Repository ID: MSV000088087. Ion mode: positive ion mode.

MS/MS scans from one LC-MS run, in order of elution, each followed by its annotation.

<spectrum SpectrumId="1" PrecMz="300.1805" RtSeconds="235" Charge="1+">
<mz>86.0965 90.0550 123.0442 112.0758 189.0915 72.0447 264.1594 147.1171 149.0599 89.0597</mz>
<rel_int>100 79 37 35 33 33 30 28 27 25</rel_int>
<assignment>"C5H12N+" "C3H8NO2+" "C7H7O2+" "C6H10NO+" "C12H13O2+" "C3H6NO+" "C15H22NO3+ (loss of 2 H2O)" "C11H15+" "C9H9O2+" "C4H9O2+"</assignment>
</spectrum>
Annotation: Ion formula C15H26NO5+; adduct and structure open.

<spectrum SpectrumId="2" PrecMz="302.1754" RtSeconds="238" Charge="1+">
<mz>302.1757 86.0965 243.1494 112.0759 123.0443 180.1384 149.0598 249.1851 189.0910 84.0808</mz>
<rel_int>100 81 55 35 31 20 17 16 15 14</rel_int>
<assignment>"C18H24NO3+ (precursor)" "C5H12N+" "" "C6H10NO+" "C7H7O2+" "C11H18NO+" "C9H9O2+" "" "C12H13O2+" "C5H10N+"</assignment>
</spectrum>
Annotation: Likely formula C18H23NO3 ([M+H]+, ion C18H24NO3+).
Ranked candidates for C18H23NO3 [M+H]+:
- O=C(C=CC=CCCc1ccc(O)c(O)c1)N1CCCCC1 (in silico) 0.22
- something else 0.78

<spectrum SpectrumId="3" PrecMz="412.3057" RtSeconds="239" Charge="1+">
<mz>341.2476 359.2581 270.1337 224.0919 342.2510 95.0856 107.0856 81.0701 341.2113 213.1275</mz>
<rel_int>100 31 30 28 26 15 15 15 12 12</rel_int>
<assignment>"C23H33O2+ (loss of H9NO3)" "C23H35O3+ (loss of 2 H2O + NH3)" "C13H20NO5+" "C11H14NO4+" "" "C7H11+" "C8H11+" "C6H9+" "" "C15H17O+"</assignment>
</spectrum>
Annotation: Ion formula C23H42NO5+; adduct and structure open. Likely class: Steroids and steroid derivatives.

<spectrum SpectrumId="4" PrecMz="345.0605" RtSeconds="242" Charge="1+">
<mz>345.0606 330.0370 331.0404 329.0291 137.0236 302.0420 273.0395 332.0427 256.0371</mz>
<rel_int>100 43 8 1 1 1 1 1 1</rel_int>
<assignment>"C17H13O8+ (precursor)" "C16H10O8+•" "" "" "" "" "" "" ""</assignment>
</spectrum>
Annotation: Ion formula C17H13O8+; adduct and structure open.

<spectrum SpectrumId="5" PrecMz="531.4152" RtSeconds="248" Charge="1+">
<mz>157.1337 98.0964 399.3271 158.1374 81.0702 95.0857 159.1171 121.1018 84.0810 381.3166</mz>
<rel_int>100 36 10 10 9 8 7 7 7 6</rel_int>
<assignment>"C8H17N2O+" "C6H12N+" "C27H43O2+" "" "C6H9+" "C7H11+" "C12H15+" "C9H13+" "C5H10N+" "C27H41O+"</assignment>
</spectrum>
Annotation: Ion formula C32H55N2O4+; adduct and structure open.

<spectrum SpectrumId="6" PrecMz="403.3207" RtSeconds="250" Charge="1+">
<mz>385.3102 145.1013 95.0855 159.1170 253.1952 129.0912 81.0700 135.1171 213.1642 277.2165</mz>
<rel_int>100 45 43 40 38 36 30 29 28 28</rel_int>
<assignment>"C26H41O2+ (loss of H2O)" "C11H13+" "C7H11+" "C12H15+" "" "C7H13O2+" "C6H9+" "C10H15+" "C16H21+" "C18H29O2+"</assignment>
</spectrum>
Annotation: Ion formula C26H43O3+; adduct and structure open.

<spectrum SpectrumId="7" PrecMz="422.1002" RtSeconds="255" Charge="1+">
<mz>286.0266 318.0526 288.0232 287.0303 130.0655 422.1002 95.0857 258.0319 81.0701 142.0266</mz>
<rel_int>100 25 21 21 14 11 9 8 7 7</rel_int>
<assignment>"C15H9ClNO3+" "C16H13ClNO4+" "" "" "C9H8N+" "C20H21ClNO7+ (precursor)" "C7H11+" "C14H9ClNO2+" "C6H9+" "C3H9ClNO3+"</assignment>
</spectrum>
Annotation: [M+H]+ of C20H20ClNO7: O-Des[2-aminoethyl]-O-carboxymethyl dehydroamlodipine, CCOC(=O)c1c(COCC(=O)O)nc(C)c(C(=O)OC)c1-c1ccccc1Cl.
Ranked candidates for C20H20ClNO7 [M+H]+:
- O-Des[2-aminoethyl]-O-carboxymethyl dehydroamlodipine, CCOC(=O)c1c(COCC(=O)O)nc(C)c(C(=O)OC)c1-c1ccccc1Cl 0.98
- something else 0.02

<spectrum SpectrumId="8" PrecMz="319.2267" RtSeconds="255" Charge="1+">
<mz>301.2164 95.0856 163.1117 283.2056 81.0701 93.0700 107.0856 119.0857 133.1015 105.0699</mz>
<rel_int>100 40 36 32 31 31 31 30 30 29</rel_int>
<assignment>"C20H29O2+ (loss of H2O)" "C7H11+" "C11H15O+" "C20H27O+ (loss of 2 H2O)" "C6H9+" "C7H9+" "C8H11+" "C9H11+" "C10H13+" "C8H9+"</assignment>
</spectrum>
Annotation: Ion formula C20H31O3+; adduct and structure open.

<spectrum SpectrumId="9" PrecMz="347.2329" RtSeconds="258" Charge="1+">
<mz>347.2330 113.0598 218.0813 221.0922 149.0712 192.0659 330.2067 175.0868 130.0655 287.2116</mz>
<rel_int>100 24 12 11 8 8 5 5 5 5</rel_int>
<assignment>"C20H31N2O3+ (precursor)" "C6H9O2+" "C12H12NO3+" "C11H13N2O3+" "C8H9N2O+" "C10H10NO3+" "C20H28NO3+ (loss of NH3)" "C10H11N2O+" "C9H8N+" "C18H27N2O+ (loss of C2H4O2)"</assignment>
</spectrum>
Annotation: Likely formula C20H30N2O3 ([M+H]+, ion C20H31N2O3+).

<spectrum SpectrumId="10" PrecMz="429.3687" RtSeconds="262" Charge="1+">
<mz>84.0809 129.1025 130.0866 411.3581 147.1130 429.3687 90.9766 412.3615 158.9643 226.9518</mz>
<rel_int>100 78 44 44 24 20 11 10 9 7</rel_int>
<assignment>"C5H10N+" "C6H13N2O+" "C6H12NO2+" "C24H47N2O3+ (loss of H2O)" "C6H15N2O2+" "C24H49N2O4+ (precursor)" "" "" "" ""</assignment>
</spectrum>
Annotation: Likely formula C24H48N2O4 ([M+H]+, ion C24H49N2O4+).
Ranked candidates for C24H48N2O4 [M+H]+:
- 6-amino-2-(12-hydroxyoctadecanoylamino)hexanoic acid, CCCCCCC(O)CCCCCCCCCCC(=O)NC(CCCCN)C(=O)O 0.45
- CCCCCCCCCCCCCCCC(O)CC(=O)NC(CCCCN)C(=O)O (in silico) 0.06
- something else 0.49

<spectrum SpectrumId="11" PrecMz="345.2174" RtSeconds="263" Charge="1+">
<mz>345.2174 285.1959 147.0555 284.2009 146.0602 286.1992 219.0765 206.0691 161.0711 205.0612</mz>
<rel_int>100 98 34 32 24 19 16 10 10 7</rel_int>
<assignment>"C20H29N2O3+ (precursor)" "C18H25N2O+ (loss of C2H4O2)" "C8H7N2O+" "C19H26NO+ (loss of CH3NO2)" "C9H8NO+" "" "C11H11N2O3+" "C10H10N2O3+•" "C9H9N2O+" "C10H9N2O3+"</assignment>
</spectrum>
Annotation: Likely formula C20H28N2O3 ([M+H]+, ion C20H29N2O3+).

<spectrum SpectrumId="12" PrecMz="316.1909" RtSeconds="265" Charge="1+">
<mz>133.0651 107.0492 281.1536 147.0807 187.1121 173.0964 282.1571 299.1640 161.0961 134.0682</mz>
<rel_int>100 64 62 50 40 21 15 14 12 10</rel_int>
<assignment>"C9H9O+" "C7H7O+" "C19H21O2+ (loss of H2O + NH3)" "C10H11O+" "C13H15O+" "C12H13O+" "" "C19H23O3+ (loss of NH3)" "C11H13O+" ""</assignment>
</spectrum>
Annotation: Likely formula C19H22O3 ([M+NH4]+, ion C19H26NO3+).
Ranked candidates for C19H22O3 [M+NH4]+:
- 1,7-bis(3-hydroxyphenyl)heptan-3-one, O=C(CCCCc1cccc(O)c1)CCc1cccc(O)c1 0.26
- 1,7-bis(3-hydroxyphenyl)heptan-4-one, O=C(CCCc1cccc(O)c1)CCCc1cccc(O)c1 0.04
- something else 0.70

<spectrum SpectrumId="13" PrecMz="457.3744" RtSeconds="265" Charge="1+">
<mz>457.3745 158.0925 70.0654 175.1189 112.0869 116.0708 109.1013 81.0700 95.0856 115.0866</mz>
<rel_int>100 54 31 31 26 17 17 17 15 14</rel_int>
<assignment>"C24H49N4O4+ (precursor)" "C6H12N3O2+" "C4H8N+" "C6H15N4O2+" "C5H10N3+" "C5H10NO2+" "C8H13+" "C6H9+" "C7H11+" "C5H11N2O+"</assignment>
</spectrum>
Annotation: Likely formula C24H48N4O4 ([M+H]+, ion C24H49N4O4+). Likely class: Carboxylic acids and derivatives.
Ranked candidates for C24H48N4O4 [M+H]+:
- CCCCCCCCCCCCCCCC(O)CC(=O)NC(CCCNC(=N)N)C(=O)O (in silico) 0.08
- CCCCCCC(O)CCCCCCCCCCC(=O)NC(CCCNC(=N)N)C(=O)O (in silico) 0.07
- something else 0.85

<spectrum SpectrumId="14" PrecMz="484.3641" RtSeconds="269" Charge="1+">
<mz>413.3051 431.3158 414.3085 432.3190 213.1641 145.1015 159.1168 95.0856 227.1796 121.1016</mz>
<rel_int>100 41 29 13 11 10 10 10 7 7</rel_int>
<assignment>"C27H41O3+ (loss of H9NO3)" "C27H43O4+ (loss of 2 H2O + NH3)" "" "" "C16H21+" "C11H13+" "C12H15+" "C7H11+" "C17H23+" "C9H13+"</assignment>
</spectrum>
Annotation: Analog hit: trihydroxycholestanoic acid | CC(CCCC(C)C1CCC2C3C(O)CC4CC(O)CCC4(C)C3CC(O)C12C)C(=O)O | [M+NH4]+ | delta +15.9949 | +O. So [M+NH4]+ of C27H46O6. Reads as an extra oxygen (hydroxylated or oxidized form). The link is tentative.

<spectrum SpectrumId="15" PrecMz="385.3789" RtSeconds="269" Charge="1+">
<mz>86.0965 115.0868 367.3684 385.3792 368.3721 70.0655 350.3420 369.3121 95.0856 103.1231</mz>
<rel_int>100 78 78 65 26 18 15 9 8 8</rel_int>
<assignment>"C5H12N+" "C5H11N2O+" "C23H47N2O+ (loss of H2O)" "C23H49N2O2+ (precursor)" "" "C4H8N+" "C23H44NO+ (loss of H2O + NH3)" "" "C7H11+" "C5H15N2+"</assignment>
</spectrum>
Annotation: Likely formula C23H48N2O2 ([M+H]+, ion C23H49N2O2+).
Ranked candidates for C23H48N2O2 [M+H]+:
- CCCCCCC(O)CCCCCCCCCCC(=O)NCCCCCN (in silico) 0.13
- CCCCCCCCCCCCCCCC(O)CC(=O)NCCCCCN (in silico) 0.06
- something else 0.81

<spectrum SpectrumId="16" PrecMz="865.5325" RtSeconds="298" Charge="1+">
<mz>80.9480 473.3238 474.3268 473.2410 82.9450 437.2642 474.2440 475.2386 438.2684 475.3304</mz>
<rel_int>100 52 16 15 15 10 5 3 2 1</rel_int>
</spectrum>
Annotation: Not annotated.

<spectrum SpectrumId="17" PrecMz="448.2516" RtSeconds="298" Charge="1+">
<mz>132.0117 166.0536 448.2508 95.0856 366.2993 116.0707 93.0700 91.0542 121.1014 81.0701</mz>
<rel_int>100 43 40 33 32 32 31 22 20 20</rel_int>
<assignment>"C4H6NO2S+" "C5H12NO3S+" "C25H38NO4S+ (precursor)" "C7H11+" "" "C5H10NO2+" "C7H9+" "C7H7+" "C9H13+" "C6H9+"</assignment>
</spectrum>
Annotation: Best formula C25H37NO4S as [M+H]+; not identified further.

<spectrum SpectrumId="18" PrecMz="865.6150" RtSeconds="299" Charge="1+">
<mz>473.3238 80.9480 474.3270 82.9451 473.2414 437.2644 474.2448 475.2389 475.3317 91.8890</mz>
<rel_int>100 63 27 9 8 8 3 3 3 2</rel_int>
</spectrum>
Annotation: Unknown.

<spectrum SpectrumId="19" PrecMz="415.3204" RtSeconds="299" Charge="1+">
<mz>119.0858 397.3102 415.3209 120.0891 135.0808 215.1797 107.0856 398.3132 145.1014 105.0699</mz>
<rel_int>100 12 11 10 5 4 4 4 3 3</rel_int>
<assignment>"C9H11+" "C27H41O2+ (loss of H2O)" "C27H43O3+ (precursor)" "" "C9H11O+" "C16H23+" "C8H11+" "" "" ""</assignment>
</spectrum>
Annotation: Ion formula C27H43O3+; adduct and structure open.

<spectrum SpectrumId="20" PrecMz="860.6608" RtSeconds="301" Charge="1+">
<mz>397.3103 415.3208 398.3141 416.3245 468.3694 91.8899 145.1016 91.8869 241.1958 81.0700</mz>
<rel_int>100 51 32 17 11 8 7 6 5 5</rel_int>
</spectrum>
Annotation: No confident match or formula.

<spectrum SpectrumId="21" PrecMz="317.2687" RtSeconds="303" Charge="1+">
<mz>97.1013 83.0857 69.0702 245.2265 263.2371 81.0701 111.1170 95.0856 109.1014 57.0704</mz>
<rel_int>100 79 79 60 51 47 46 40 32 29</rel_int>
<assignment>"C7H13+" "C6H11+" "C5H9+" "C18H29+ (loss of H8O4)" "C18H31O+ (loss of 3 H2O)" "C6H9+" "C8H15+" "C7H11+" "C8H13+" "C4H9+"</assignment>
</spectrum>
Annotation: Likely formula C18H36O4 ([M+H]+, ion C18H37O4+). Likely class: Fatty Acyls.

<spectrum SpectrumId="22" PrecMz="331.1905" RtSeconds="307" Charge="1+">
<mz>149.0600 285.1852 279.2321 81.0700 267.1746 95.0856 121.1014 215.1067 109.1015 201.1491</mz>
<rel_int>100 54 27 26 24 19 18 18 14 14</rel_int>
<assignment>"C9H9O2+" "C19H25O2+ (loss of CH2O2)" "" "C6H9+" "C19H23O+ (loss of CH2O2 + H2O)" "C7H11+" "C9H13+" "C14H15O2+" "C8H13+" "C11H21O3+"</assignment>
</spectrum>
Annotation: Ion formula C20H27O4+; adduct and structure open.

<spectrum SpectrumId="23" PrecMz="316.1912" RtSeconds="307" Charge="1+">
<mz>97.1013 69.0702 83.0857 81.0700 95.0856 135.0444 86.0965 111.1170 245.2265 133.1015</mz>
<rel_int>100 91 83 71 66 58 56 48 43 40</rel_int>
<assignment>"C7H13+" "C5H9+" "C6H11+" "C6H9+" "C7H11+" "C8H7O2+" "C5H12N+" "C8H15+" "" "C10H13+"</assignment>
</spectrum>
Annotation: Ion formula C19H26NO3+; adduct and structure open.

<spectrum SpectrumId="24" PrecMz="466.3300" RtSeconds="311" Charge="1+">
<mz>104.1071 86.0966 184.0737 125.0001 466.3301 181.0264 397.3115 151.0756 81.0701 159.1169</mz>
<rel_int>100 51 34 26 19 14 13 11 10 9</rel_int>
<assignment>"C5H14NO+" "C5H12N+" "C5H15NO4P+" "C2H6O4P+" "C23H49NO6P+ (precursor)" "C5H10O5P+" "" "C9H11O2+" "C6H9+" "C12H15+"</assignment>
</spectrum>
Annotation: Lipid LPC O-15:1 (C23H48NO6P, [M+H]+); chains and positions are not fixed.

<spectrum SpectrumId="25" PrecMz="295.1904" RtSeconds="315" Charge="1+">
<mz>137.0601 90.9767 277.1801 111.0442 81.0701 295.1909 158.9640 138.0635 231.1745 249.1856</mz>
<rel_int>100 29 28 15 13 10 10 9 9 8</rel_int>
<assignment>"C8H9O2+" "" "C17H25O3+ (loss of H2O)" "C6H7O2+" "C6H9+" "C17H27O4+ (precursor)" "" "" "C16H23O+ (loss of CH2O2 + H2O)" "C16H25O2+ (loss of CH2O2)"</assignment>
</spectrum>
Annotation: Ion formula C17H27O4+; adduct and structure open.

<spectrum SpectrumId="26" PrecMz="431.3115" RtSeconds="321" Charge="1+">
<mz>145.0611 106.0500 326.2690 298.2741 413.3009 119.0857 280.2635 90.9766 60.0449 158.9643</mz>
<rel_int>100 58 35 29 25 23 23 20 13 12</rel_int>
<assignment>"C5H9N2O3+" "C3H8NO3+" "C19H36NO3+" "C18H36NO2+" "C22H41N2O5+ (loss of H2O)" "C9H11+" "C18H34NO+" "" "C2H6NO+" ""</assignment>
</spectrum>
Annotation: Likely formula C22H42N2O6 ([M+H]+, ion C22H43N2O6+). Likely class: Carboxylic acids and derivatives.
Ranked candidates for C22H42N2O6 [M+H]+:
- N-3-hydroxy-13-methyl-hexadecanoyl glycyl-serine, CC(C)CCCCCCCCCCCC(O)CC(=O)NCC(=O)NC(CO)C(=O)O 0.30
- CCCCCCCCCCCCCCC(O)CC(=O)NCC(=O)NC(CO)C(=O)O (in silico) 0.03
- CCCC(C)CCCCCCCCCC(O)CC(=O)NCC(=O)NC(CO)C(=O)O 0.03
- something else 0.64

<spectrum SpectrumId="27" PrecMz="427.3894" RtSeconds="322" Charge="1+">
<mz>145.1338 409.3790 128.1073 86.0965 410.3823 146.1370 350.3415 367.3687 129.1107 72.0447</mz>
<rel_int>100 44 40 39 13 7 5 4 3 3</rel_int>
<assignment>"C7H17N2O+" "C25H49N2O2+ (loss of H2O)" "C7H14NO+" "C5H12N+" "" "" "C23H44NO+ (loss of C2H7NO2)" "" "" ""</assignment>
</spectrum>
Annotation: Likely formula C25H50N2O3 ([M+H]+, ion C25H51N2O3+).
Ranked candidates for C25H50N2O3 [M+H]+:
- CCCCCCC(O)CCCCCCCCCCC(=O)NCCCCCNC(C)=O (in silico) 0.13
- something else 0.87

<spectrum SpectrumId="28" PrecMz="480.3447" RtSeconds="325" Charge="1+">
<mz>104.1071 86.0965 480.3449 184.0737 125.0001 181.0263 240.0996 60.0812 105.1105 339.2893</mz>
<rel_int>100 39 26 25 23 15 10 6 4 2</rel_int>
<assignment>"C5H14NO+" "C5H12N+" "C24H51NO6P+ (precursor)" "C5H15NO4P+" "C2H6O4P+" "C5H10O5P+" "C8H19NO5P+" "C3H10N+" "" ""</assignment>
</spectrum>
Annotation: Ion formula C24H51NO6P+; adduct and structure open. Likely class: Glycerophospholipids.

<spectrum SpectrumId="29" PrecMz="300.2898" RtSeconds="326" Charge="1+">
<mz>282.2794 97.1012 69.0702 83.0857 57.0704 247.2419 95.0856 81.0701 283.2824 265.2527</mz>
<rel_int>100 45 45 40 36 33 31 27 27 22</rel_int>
<assignment>"C18H36NO+ (loss of H2O)" "C7H13+" "C5H9+" "C6H11+" "C4H9+" "C18H31+ (loss of 2 H2O + NH3)" "C7H11+" "C6H9+" "" "C18H33O+ (loss of H2O + NH3)"</assignment>
</spectrum>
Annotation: Ion formula C18H38NO2+; adduct and structure open. Likely class: Fatty Acyls.

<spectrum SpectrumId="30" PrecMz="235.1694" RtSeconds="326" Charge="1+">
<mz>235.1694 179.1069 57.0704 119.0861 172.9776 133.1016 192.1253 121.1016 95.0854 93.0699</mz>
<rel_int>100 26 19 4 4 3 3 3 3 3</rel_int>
<assignment>"C15H23O2+ (precursor)" "C11H15O2+ (loss of C4H8)" "C4H9+" "C9H11+" "" "C10H13+" "" "C9H13+" "C7H11+" "C7H9+"</assignment>
</spectrum>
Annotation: Likely formula C15H22O2 ([M+H]+, ion C15H23O2+).
Ranked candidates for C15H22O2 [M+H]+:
- 3,5-Ditert-butyl-4-hydroxybenzaldehyde, CC(C)(C)c1cc(C=O)cc(C(C)(C)C)c1O 0.44
- 3,5-Di-tert-butylsalicylaldehyde, CC(C)(C)c1cc(C=O)c(O)c(C(C)(C)C)c1 0.12
- 3,5-Di-tert-butylbenzoic acid, CC(C)(C)c1cc(C(=O)O)cc(C(C)(C)C)c1 0.09
- something else 0.35

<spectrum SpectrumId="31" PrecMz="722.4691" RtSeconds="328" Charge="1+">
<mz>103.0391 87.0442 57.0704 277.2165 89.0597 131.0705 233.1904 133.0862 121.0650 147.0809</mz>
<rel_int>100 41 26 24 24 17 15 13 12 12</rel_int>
<assignment>"C4H7O3+" "C4H7O2+" "C4H9+" "C18H29O2+" "C4H9O2+" "C6H11O3+" "C16H25O+" "C6H13O3+" "C8H9O+" "C10H11O+"</assignment>
</spectrum>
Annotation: Likely formula C36H64O13 ([M+NH4]+, ion C36H68NO13+).
Ranked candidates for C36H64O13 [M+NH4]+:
- CC(C)(C)CC(C)(C)c1ccc(OCCOCCOCCOCCOCCOCCOCCOCCOCCOCCOCC(=O)O)cc1 0.49
- CCCCCCCCc1ccc(OCCOCCOCCOCCOCCOCCOCCOCCOCCOCCOCC(=O)O)cc1 0.27
- something else 0.24

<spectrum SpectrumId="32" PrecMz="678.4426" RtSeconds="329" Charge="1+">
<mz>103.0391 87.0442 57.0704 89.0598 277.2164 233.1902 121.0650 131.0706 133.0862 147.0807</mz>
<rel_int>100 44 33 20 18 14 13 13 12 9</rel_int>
<assignment>"C4H7O3+" "C4H7O2+" "C4H9+" "C4H9O2+" "C18H29O2+" "C16H25O+" "C8H9O+" "C6H11O3+" "C6H13O3+" "C10H11O+"</assignment>
</spectrum>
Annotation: Likely formula C34H60O12 ([M+NH4]+, ion C34H64NO12+).
Ranked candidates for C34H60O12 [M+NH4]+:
- CC(C)(C)CC(C)(C)c1ccc(OCCOCCOCCOCCOCCOCCOCCOCCOCCOCC(=O)O)cc1 (in silico) 0.13
- CCCCCCCCc1ccc(OCCOCCOCCOCCOCCOCCOCCOCCOCCOCC(=O)O)cc1 0.09
- something else 0.78

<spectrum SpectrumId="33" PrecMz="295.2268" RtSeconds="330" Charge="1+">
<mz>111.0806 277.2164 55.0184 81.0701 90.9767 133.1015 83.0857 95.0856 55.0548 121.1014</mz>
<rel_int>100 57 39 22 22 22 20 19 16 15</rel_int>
<assignment>"C7H11O+" "C18H29O2+ (loss of H2O)" "C3H3O+" "C6H9+" "" "C10H13+" "C6H11+" "C7H11+" "C4H7+" "C9H13+"</assignment>
</spectrum>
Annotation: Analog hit: FA 18:2;O3 | [M+H-2H2O]+ | delta +2.0157 | +H2. Ion formula C18H31O3+. The link is tentative.

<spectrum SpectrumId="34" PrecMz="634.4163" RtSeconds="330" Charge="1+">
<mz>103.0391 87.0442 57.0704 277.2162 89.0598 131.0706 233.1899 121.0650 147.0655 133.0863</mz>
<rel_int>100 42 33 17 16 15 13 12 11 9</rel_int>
<assignment>"C4H7O3+" "C4H7O2+" "C4H9+" "C18H29O2+" "C4H9O2+" "C6H11O3+" "C16H25O+" "C8H9O+" "C6H11O4+" "C6H13O3+"</assignment>
</spectrum>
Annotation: Likely formula C32H56O11 ([M+NH4]+, ion C32H60NO11+). Likely class: Benzene and substituted derivatives.
Ranked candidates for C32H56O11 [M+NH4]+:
- CC(C)(C)CC(C)(C)c1ccc(OCCOCCOCCOCCOCCOCCOCCOCCOCC(=O)O)cc1 (in silico) 0.09
- CCCCCCCCc1ccccc1OCCOCCOCCOCCOCCOCCOCCOCCOCC(=O)O 0.06
- CCCCCCCCc1ccc(OCCOCCOCCOCCOCCOCCOCCOCCOCC(=O)O)cc1 0.03
- something else 0.82

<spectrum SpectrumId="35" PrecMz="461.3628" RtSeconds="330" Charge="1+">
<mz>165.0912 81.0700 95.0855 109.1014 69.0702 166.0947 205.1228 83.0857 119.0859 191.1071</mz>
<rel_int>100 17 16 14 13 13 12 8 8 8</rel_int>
<assignment>"C10H13O2+" "C6H9+" "C7H11+" "C8H13+" "C5H9+" "" "C13H17O2+" "C6H11+" "C9H11+" "C12H15O2+"</assignment>
</spectrum>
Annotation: Ion formula C29H49O4+; adduct and structure open. Likely class: Prenol lipids.

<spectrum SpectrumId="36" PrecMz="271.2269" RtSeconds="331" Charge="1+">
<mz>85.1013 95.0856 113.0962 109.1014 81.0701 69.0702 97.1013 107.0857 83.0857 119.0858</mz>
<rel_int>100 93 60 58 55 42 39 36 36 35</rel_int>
<assignment>"C6H13+" "C7H11+" "C7H13O+" "C8H13+" "C6H9+" "C5H9+" "C7H13+" "C8H11+" "C6H11+" "C9H11+"</assignment>
</spectrum>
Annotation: Likely formula C16H30O3 ([M+H]+, ion C16H31O3+). Likely class: Fatty Acyls.
Ranked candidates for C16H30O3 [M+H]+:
- 10-keto palmitic acid, CCCCCCC(=O)CCCCCCCCC(=O)O 0.30
- something else 0.70

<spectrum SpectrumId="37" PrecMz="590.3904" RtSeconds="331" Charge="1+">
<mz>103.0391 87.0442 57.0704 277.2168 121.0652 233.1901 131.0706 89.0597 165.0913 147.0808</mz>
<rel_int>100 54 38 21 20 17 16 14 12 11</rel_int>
<assignment>"C4H7O3+" "C4H7O2+" "C4H9+" "C18H29O2+" "C8H9O+" "C16H25O+" "C6H11O3+" "C4H9O2+" "C10H13O2+" "C10H11O+"</assignment>
</spectrum>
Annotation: Likely formula C30H52O10 ([M+NH4]+, ion C30H56NO10+). Likely class: Benzene and substituted derivatives.
Ranked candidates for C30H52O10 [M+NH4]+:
- CC(C)(C)CC(C)(C)c1ccc(OCCOCCOCCOCCOCCOCCOCCOCC(=O)O)cc1 (in silico) 0.18
- CCCCCCCCc1ccc(OCCOCCOCCOCCOCCOCCOCCOCC(=O)O)cc1 0.07
- something else 0.75

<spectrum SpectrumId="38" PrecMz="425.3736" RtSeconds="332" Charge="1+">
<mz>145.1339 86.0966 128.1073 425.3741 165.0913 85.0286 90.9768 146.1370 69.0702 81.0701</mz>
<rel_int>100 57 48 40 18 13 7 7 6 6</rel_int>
<assignment>"C7H17N2O+" "C5H12N+" "C7H14NO+" "C25H49N2O3+ (precursor)" "C10H13O2+" "C4H5O2+" "" "" "C5H9+" "C6H9+"</assignment>
</spectrum>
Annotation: Likely formula C25H48N2O3 ([M+H]+, ion C25H49N2O3+).
